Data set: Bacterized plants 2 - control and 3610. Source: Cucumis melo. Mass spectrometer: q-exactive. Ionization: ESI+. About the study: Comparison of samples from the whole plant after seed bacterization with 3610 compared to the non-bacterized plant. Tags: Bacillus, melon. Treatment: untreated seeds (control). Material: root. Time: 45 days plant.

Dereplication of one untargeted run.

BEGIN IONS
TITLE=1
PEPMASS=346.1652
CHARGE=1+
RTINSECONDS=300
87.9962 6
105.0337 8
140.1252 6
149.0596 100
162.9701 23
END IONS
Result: Ion formula C19H24NO5+; adduct and structure open.
Annotated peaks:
149.0596: C9H9O2+
105.0337: C7H5O+

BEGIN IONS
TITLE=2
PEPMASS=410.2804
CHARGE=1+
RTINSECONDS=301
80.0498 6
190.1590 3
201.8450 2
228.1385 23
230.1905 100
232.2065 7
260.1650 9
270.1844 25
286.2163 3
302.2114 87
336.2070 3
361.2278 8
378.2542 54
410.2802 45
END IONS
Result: Formula C25H35N3O2, ion [M+H]+. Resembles Marineosin a (COC1CC(c2ccc[nH]2)=NC12OC(C)CC1CCCCCCCc3ccc([nH]3)C12) but not peak for peak; possibly an isomer.
Annotated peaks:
410.2802: precursor
378.2542: C24H32N3O+ (CH4O lost)
361.2278: C24H29N2O+ (CH7NO lost)
336.2070: C21H26N3O+ (C4H10O lost)
302.2114: C19H28NO2+
286.2163: C19H28NO+
270.1844: C18H24NO+
260.1650: C16H22NO2+
232.2065: C16H26N+
230.1905: C16H24N+
228.1385: C15H18NO+
190.1590: C13H20N+
80.0498: C5H6N+

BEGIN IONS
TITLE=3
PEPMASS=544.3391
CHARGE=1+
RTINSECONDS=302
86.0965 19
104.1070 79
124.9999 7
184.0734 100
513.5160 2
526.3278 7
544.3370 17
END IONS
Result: Level 3: LPC 20:4 | C28H50NO7P | [M+H]+. Double-bond position and branching are not determined.
Annotated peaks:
544.3370: precursor
526.3278: C28H49NO6P+ (H2O lost)
184.0734: C5H15NO4P+
124.9999: C2H6O4P+
104.1070: C5H14NO+
86.0965: C5H12N+
